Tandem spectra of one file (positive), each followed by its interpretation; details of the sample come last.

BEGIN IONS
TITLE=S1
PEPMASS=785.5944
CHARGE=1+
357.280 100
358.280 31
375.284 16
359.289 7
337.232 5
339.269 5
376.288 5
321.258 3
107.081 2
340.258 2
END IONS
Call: Composition C48H81O8+; not identified further. Observed at 19.9 min.
Assigned peaks: 339.269 C24H35O+; 357.280 C24H37O2+; 359.289 C24H39O2+; 375.284 C24H39O3+
Candidates for C24H40O4 [2M+H]+, with the chance of each: ChenoDeoxyCholic acid, CC(CCC(=O)O)C1CCC2C3C(O)CC4CC(O)CCC4(C)C3CCC12C (0.30); Hyodeoxycholic acid, CC(CCC(=O)O)C1CCC2C3CC(O)C4CC(O)CCC4(C)C3CCC12C (0.06); other (0.64)

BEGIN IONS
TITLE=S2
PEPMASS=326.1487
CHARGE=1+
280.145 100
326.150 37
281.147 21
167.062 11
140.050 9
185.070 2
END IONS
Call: C18H20N3O3+; most likely C18H19N3O3 as [M+H]+. No structure assigned. Observed at 19.9 min.
Assigned peaks: 140.050 C10H6N+; 280.145 C17H18N3O+ (CH2O2 lost); 326.150 precursor
Candidates for C18H19N3O3 [M+H]+, with the chance of each: CC(C)CC(NC(=O)c1cc2c(cn1)[nH]c1ccccc12)C(=O)O (0.09); CCC(C)C(NC(=O)c1cc2c(cn1)[nH]c1ccccc12)C(=O)O (0.05); other (0.86)

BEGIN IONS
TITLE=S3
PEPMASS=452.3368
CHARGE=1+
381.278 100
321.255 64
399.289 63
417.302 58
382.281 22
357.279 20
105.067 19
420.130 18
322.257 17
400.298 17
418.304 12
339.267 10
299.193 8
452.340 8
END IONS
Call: Composition C26H46NO5+; not identified further. Observed at 20.0 min.
Assigned peaks: 321.255 C24H33+; 339.267 C24H35O+; 357.279 C24H37O2+ (C2H9NO3 lost); 381.278 C26H37O2+ (H9NO3 lost); 399.289 C26H39O3+ (2 H2O + NH3 lost); 417.302 C26H41O4+ (H2O + NH3 lost)

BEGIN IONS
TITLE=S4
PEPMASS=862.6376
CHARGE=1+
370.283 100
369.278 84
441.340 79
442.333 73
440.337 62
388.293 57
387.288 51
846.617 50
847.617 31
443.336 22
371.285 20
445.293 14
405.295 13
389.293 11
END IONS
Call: Composition C50H88NO10+; not identified further. Another ion of the same compound would help confirm this. Observed at 20.3 min.
Assigned peaks: 369.278 C25H37O2+; 387.288 C25H39O3+; 405.295 C25H41O4+; 440.337 C25H46NO5+; 442.333 C28H44NO3+; 445.293 C27H41O5+

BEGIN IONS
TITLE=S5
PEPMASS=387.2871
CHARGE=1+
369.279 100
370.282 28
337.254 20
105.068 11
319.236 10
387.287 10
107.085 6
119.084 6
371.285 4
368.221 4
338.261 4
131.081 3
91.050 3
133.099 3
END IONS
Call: Composition C25H39O3+; not identified further. Class: Steroids and steroid derivatives. May be an in-source fragment. May be an in-source fragment of S4. Observed at 20.4 min.
Assigned peaks: 105.068 C8H9+; 107.085 C8H11+; 119.084 C9H11+; 337.254 C24H33O+ (CH6O2 lost); 369.279 C25H37O2+ (H2O lost); 387.287 precursor

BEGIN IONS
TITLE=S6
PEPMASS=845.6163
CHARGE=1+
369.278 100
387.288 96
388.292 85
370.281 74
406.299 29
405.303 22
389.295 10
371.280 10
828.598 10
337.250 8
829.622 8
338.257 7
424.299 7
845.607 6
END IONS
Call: Composition C50H85O10+; not identified further. Observed at 20.4 min.
Assigned peaks: 337.250 C24H33O+; 369.278 C25H37O2+; 387.288 C25H39O3+; 845.607 precursor
Candidates for C25H42O5 [2M+H]+, with the chance of each: Cholic Acid, Methyl Ester, COC(=O)CCC(C)C1CCC2C3C(O)CC4CC(O)CCC4(C)C3CC(O)C12C (0.30); COC(=O)CCC(C)C1CC(O)C2C3C(O)CC4CC(O)CCC4(C)C3CCC12C (0.04); COC(=O)CCC(C)C1CCC2C3CCC4(O)CC(O)CCC4(C)C3CC(O)C12C (0.03); other (0.63)

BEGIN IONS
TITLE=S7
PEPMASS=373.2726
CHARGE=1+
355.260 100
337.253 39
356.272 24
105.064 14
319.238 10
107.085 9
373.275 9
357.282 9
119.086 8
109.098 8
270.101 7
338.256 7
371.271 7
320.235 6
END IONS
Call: Composition C24H37O3+; not identified further. Observed at 20.6 min.
Assigned peaks: 107.085 C8H11+; 119.086 C9H11+; 319.238 C24H31+ (3 H2O lost); 337.253 C24H33O+ (2 H2O lost); 355.260 C24H35O2+ (H2O lost)

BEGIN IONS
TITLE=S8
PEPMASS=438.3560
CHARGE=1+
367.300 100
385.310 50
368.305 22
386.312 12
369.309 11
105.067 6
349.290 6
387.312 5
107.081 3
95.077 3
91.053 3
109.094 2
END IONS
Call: C26H48NO4+; most likely C26H44O4 as [M+NH4]+. No structure assigned. Class: Steroids and steroid derivatives. Observed at 20.8 min.
Assigned peaks: 349.290 C26H37+ (H11NO4 lost); 367.300 C26H39O+ (H9NO3 lost); 385.310 C26H41O2+ (2 H2O + NH3 lost)
Candidates for C26H44O4 [M+NH4]+, with the chance of each: CCC(=O)CCC(C)C1CCC2C3C(O)CC4CC(O)CCC4(C)C3CC(O)C12C (0.18); CC(CCCC(C)(C)O)C1CCC2C(=CC=C3CC(O)C(O)C(O)C3)CCCC21C (0.03); other (0.79)

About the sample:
Organism or sample type: Bacillus tequilensis
Instrument: micrOTOF-Q II
Preparation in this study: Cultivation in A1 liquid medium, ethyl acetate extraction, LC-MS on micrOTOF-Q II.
Medium: A1 liquid medium
Extract: ethyl acetate
Method: micrOTOF-Q II
Material: bacterial culture extract
Strain: BRB-191
Title: Marine Bacteria from Sao / Brazil
